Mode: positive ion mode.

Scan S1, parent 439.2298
95.087:2 135.116:2[C10H15+] 149.138:2 177.110:2 177.163:4[C13H21+] 260.173:2 317.206:2 319.189:9 377.231:2[C20H34NaO5+ loss of CH2O3] 379.212:16[C21H31O6+ loss of H5NaO2] 380.215:6 437.197:2 437.251:10 439.230:100[C21H36NaO8+ precursor]
Likely formula C21H36O8 ([M+Na]+, ion C21H36NaO8+). Class: Carboxylic acids and derivatives. Retention time: 5.7 min.

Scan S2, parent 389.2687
145.101:5[C11H13+] 147.116:13[C11H15+] 161.132:4[C12H17+] 199.148:5[C15H19+] 213.164:4[C16H21+] 307.242:5[C23H31+ loss of CH6O4] 325.253:40[C23H33O+ loss of CH2O2 + H2O] 326.255:9 335.237:5[C24H31O+ loss of 3 H2O] 353.248:17[C24H33O2+ loss of 2 H2O] 371.258:100[C24H35O3+ loss of H2O] 372.262:20 373.264:3 389.268:7[C24H37O4+ precursor]
Ion formula C24H37O4+; adduct and structure open. Retention time: 5.1 min.

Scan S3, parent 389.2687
145.102:7[C11H13+] 147.117:14[C11H15+] 161.132:3 199.149:4 213.164:6[C16H21+] 307.242:5[C23H31+ loss of CH6O4] 325.253:43[C23H33O+ loss of CH2O2 + H2O] 326.256:7 335.236:6[C24H31O+ loss of 3 H2O] 353.248:19[C24H33O2+ loss of 2 H2O] 354.250:3 371.258:100[C24H35O3+ loss of H2O] 372.261:23 389.268:8[C24H37O4+ precursor]
Ion formula C24H37O4+; adduct and structure open. Class: Steroids and steroid derivatives. Retention time: 5.1 min.

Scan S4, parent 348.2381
81.070:23[C6H9+] 95.085:100[C7H11+] 109.100:45[C8H13+] 121.101:14[C9H13+] 149.132:7[C11H17+] 151.147:72 169.158:9[C11H21O+] 209.189:7[C14H25O+] 211.171:45 269.208:12 271.190:71[C15H27O4+ loss of C2H7NO2] 303.263:11 305.118:6 331.259:27
Likely formula C17H30O6 ([M+NH4]+, ion C17H34NO6+). Retention time: 5.5 min.
Chance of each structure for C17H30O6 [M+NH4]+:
- (3,7-diacetyloxy-2,8-dimethylnonan-5-yl) acetate, CC(=O)OC(CC(OC(C)=O)C(C)C)CC(OC(C)=O)C(C)C 13%
- CCCCCCCCC(OC(C)=O)C(COC(C)=O)OC(C)=O (in silico) 11%
- something else 76%

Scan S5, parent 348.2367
81.070:8[C6H9+] 83.086:7[C6H11+] 95.085:63[C7H11+] 109.102:46[C8H13+] 151.148:100[C11H19+] 152.151:14 169.165:4 179.148:5 191.174:5 211.169:39[C13H23O2+] 271.192:75 272.193:10 303.266:7 331.262:13
Likely formula C17H30O6 ([M+NH4]+, ion C17H34NO6+). Retention time: 5.6 min.
Chance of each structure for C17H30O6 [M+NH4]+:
- (3,7-diacetyloxy-2,8-dimethylnonan-5-yl) acetate, CC(=O)OC(CC(OC(C)=O)C(C)C)CC(OC(C)=O)C(C)C 13%
- CCCCCCCCC(OC(C)=O)C(COC(C)=O)OC(C)=O (in silico) 11%
- something else 76%

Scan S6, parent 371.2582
119.085:10[C9H11+] 133.101:8[C10H13+] 145.101:28[C11H13+] 147.117:45[C11H15+] 161.133:10[C12H17+] 199.146:17 211.149:10[C16H19+] 213.162:13[C16H21+] 307.242:21[C23H31+ loss of CH2O2 + H2O] 325.251:97[C23H33O+ loss of CH2O2] 326.255:14 335.235:17[C24H31O+ loss of 2 H2O] 353.247:25[C24H33O2+ loss of H2O] 371.258:100[C24H35O3+ precursor]
Ion formula C24H35O3+; adduct and structure open. May be an in-source fragment. Retention time: 5.1 min.

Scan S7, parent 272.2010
120.045:2 158.038:2 158.062:2 159.068:16[C10H9NO+•] 160.073:2 161.129:2 172.076:14[C11H10NO+] 185.083:5 186.097:2 200.101:2 226.248:2 254.248:2 270.192:4 272.200:100[C18H26NO+ precursor]
Likely formula C18H25NO ([M+H]+, ion C18H26NO+). Retention time: 5.3 min.
Chance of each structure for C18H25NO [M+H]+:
- 2-Nonylquinolin-4(1h)-One, CCCCCCCCCc1cc(=O)c2ccccc2[nH]1 27%
- 3-methyl-2-octyl-1H-quinolin-4-one, CCCCCCCCc1[nH]c2ccccc2c(=O)c1C 4%
- something else 69%

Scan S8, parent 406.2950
145.102:9[C11H13+] 147.115:12 149.132:23[C11H17+] 269.177:9 307.242:8[C23H31+ loss of CH9NO4] 325.253:62[C23H33O+ loss of CH7NO3] 326.256:10 329.194:12 335.238:12[C24H31O+ loss of H9NO3] 353.249:24 371.258:100[C24H35O3+ loss of H2O + NH3] 372.259:16 389.268:72[C24H37O4+ loss of NH3] 390.272:12
Likely formula C24H36O4 ([M+NH4]+, ion C24H40NO4+). Class: Steroids and steroid derivatives. Retention time: 5.1 min.
Chance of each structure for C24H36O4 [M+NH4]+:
- 3,12-Diketocholanic acid, CC(CCC(=O)O)C1CCC2C3CCC4CC(=O)CCC4(C)C3CC(=O)C12C 40%
- 3,7-Diketocholanic acid, CC(CCC(=O)O)C1CCC2C3C(=O)CC4CC(=O)CCC4(C)C3CCC12C 3%
- something else 57%

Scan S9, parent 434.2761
79.056:14 81.069:16 95.085:16[C7H11+] 107.086:48[C8H11+] 109.102:17 121.101:54[C9H13+] 135.117:33[C10H15+] 177.164:100[C13H21+] 217.196:19 235.204:14[C16H27O+] 237.182:55 297.204:76[C17H29O4+] 355.255:24 357.227:100[C19H33O6+ loss of C2H7NO2]
Likely formula C21H36O8 ([M+NH4]+, ion C21H40NO8+). Retention time: 5.7 min.
Chance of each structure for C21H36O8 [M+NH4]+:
- [7-acetyloxy-4,4-bis(3-acetyloxypropyl)heptyl] acetate, CC(=O)OCCCC(CCCOC(C)=O)(CCCOC(C)=O)CCCOC(C)=O 7%
- [(2S,3S,4R)-2,3,4-triacetyloxytridecyl] acetate, CCCCCCCCCC(OC(C)=O)C(OC(C)=O)C(COC(C)=O)OC(C)=O 5%
- something else 88%

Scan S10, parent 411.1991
85.064:1[C5H9O+] 93.072:3 107.086:3[C8H11+] 121.101:2[C9H13+] 149.133:22[C11H17+] 150.135:2 167.143:2[C11H19O+] 173.134:2 231.136:2[C13H20NaO2+] 291.153:3 351.177:8[C17H28NaO6+ loss of C2H4O2] 405.155:1 409.220:11 411.198:100[C19H32NaO8+ precursor]
Likely formula C19H32O8 ([M+Na]+, ion C19H32NaO8+). Retention time: 5.2 min.

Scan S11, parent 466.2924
133.100:31 151.113:30 187.149:11[C14H19+] 211.131:14[C12H19O3+] 271.152:73 272.152:15 293.119:14 325.273:100[C20H37O3+] 331.171:29 409.225:22 419.175:12 436.146:12 437.189:23 442.192:15
LPE 17:1, C22H44NO7P, [M+H]+; lysophosphatidylethanolamine by its class-specific fragments. Retention time: 5.6 min.

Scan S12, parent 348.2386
81.069:24[C6H9+] 83.085:10[C6H11+] 95.085:70[C7H11+] 109.101:56[C8H13+] 151.147:100[C11H19+] 152.015:8 152.153:16 211.169:44[C13H23O2+] 269.206:6 271.159:10 271.188:55 272.185:6[C14H26NO4+ loss of C3H8O2] 331.216:6 331.268:11
Likely formula C17H30O6 ([M+NH4]+, ion C17H34NO6+). Retention time: 5.6 min.
Chance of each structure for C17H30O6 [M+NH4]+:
- (3,7-diacetyloxy-2,8-dimethylnonan-5-yl) acetate, CC(=O)OC(CC(OC(C)=O)C(C)C)CC(OC(C)=O)C(C)C 13%
- CCCCCCCCC(OC(C)=O)C(COC(C)=O)OC(C)=O (in silico) 11%
- something else 76%

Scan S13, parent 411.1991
83.085:2[C6H11+] 93.069:2 107.085:7[C8H11+] 121.102:3[C9H13+] 149.132:18[C11H17+] 150.135:3 289.174:2 291.156:10[C15H24NaO4+] 349.197:4[C18H30NaO5+ loss of CH2O3] 351.176:14[C17H28NaO6+ loss of C2H4O2] 352.181:2 409.222:9 409.296:3 411.198:100[C19H32NaO8+ precursor]
Likely formula C19H32O8 ([M+Na]+, ion C19H32NaO8+). Class: Carboxylic acids and derivatives. Retention time: 5.2 min.

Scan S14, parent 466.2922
85.104:10 123.117:14[C9H15+] 155.019:10 294.276:19 295.283:12 325.272:100[C20H37O3+] 326.275:24 327.280:10 405.237:10[C20H38O6P+ loss of C2H7NO] 419.180:13 448.297:16 449.287:14 458.167:15 466.295:71[C22H45NO7P+ precursor]
[M+H]+ of LPE 17:1, C22H44NO7P (rule-based lipid annotation). Retention time: 5.7 min.

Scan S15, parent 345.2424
97.065:27[C6H9O+] 109.064:18[C7H9O+] 121.100:3 133.100:4[C10H13+] 159.117:3[C12H15+] 175.146:3 271.206:13[C19H27O+ loss of C3H6O2] 289.122:3 291.203:3 295.688:3 318.365:3 343.133:4 343.216:4 345.241:100[C22H33O3+ precursor]
Ion formula C22H33O3+; adduct and structure open. Class: Steroids and steroid derivatives. Retention time: 5.3 min.
Chance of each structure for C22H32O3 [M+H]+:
- Testosterone propionate, CCC(=O)OC1CCC2C3CCC4=CC(=O)CCC4(C)C3CCC12C 25%
- 3-oxo-23,24-bisnor-4-cholenoate, CC(C(=O)O)C1CCC2C3CCC4=CC(=O)CCC4(C)C3CCC12C 9%
- CC12CCC(=O)C=C1CCC1C2CCC2(C)C(C(=CO)CO)CCC12 3%
- something else 63%

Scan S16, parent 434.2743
79.054:10[C6H7+] 93.070:18[C7H9+] 95.086:27[C7H11+] 107.086:16[C8H11+] 121.102:32[C9H13+] 135.116:15[C10H15+] 149.133:8[C11H17+] 177.163:98[C13H21+] 178.166:13 237.186:27[C15H25O2+] 297.203:52 298.206:8 355.253:11 357.227:100[C19H33O6+ loss of C2H7NO2]
Likely formula C21H36O8 ([M+NH4]+, ion C21H40NO8+). Retention time: 5.7 min.
Chance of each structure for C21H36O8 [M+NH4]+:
- [7-acetyloxy-4,4-bis(3-acetyloxypropyl)heptyl] acetate, CC(=O)OCCCC(CCCOC(C)=O)(CCCOC(C)=O)CCCOC(C)=O 8%
- [(2S,3S,4R)-2,3,4-triacetyloxytridecyl] acetate, CCCCCCCCCC(OC(C)=O)C(OC(C)=O)C(COC(C)=O)OC(C)=O 5%
- something else 87%

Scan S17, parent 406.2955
145.102:8[C11H13+] 147.118:15 149.133:12 213.165:10[C16H21+] 307.240:7[C23H31+ loss of CH9NO4] 325.253:72[C23H33O+ loss of CH7NO3] 326.254:11 335.235:10[C24H31O+ loss of H9NO3] 353.245:20[C24H33O2+ loss of 2 H2O + NH3] 354.250:8 371.258:100[C24H35O3+ loss of H2O + NH3] 372.261:25 389.268:66[C24H37O4+ loss of NH3] 390.275:12[C24H38O4+•]
Ion formula C24H40NO4+; adduct and structure open. Retention time: 5.1 min.

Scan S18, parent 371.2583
107.086:8[C8H11+] 133.101:11[C10H13+] 145.100:26[C11H13+] 147.116:45[C11H15+] 197.132:11[C15H17+] 199.149:17[C15H19+] 211.146:15 213.163:12[C16H21+] 307.241:19[C23H31+ loss of CH2O2 + H2O] 325.254:94[C23H33O+ loss of CH2O2] 326.254:20 335.236:18[C24H31O+ loss of 2 H2O] 353.247:37[C24H33O2+ loss of H2O] 371.259:100[C24H35O3+ precursor]
Ion formula C24H35O3+; adduct and structure open. Class: Steroids and steroid derivatives. May be an in-source fragment. Retention time: 5.1 min.

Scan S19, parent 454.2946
119.078:5 123.116:11[C9H15+] 147.119:5 161.130:7 231.009:5 267.172:5[C12H28O4P+] 313.274:100[C19H37O3+] 314.292:16 331.260:6 371.160:6 430.200:6 431.702:6 451.156:5 452.249:8
LPE 16:0, C21H44NO7P, [M+H]+; lysophosphatidylethanolamine by its class-specific fragments. Retention time: 5.7 min.

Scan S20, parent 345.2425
89.057:4 97.064:29[C6H9O+] 109.065:18[C7H9O+] 110.068:5 123.080:6[C8H11O+] 145.098:3 147.117:3[C11H15+] 172.121:4 253.195:4[C19H25+ loss of C3H8O3] 271.208:12 274.128:2 299.241:4 327.222:3 345.243:100[C22H33O3+ precursor]
Ion formula C22H33O3+; adduct and structure open. Class: Steroids and steroid derivatives. Retention time: 5.2 min.
Chance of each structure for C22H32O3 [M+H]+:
- Testosterone propionate, CCC(=O)OC1CCC2C3CCC4=CC(=O)CCC4(C)C3CCC12C 30%
- 3-oxo-23,24-bisnor-4-cholenoate, CC(C(=O)O)C1CCC2C3CCC4=CC(=O)CCC4(C)C3CCC12C 10%
- something else 60%

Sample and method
Organism: Homo sapiens
Acquired on: maXis
Study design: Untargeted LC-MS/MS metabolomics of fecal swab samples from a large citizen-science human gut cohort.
Material: feces
Extract: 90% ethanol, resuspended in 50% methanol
Study: AmericanGut3K dataset
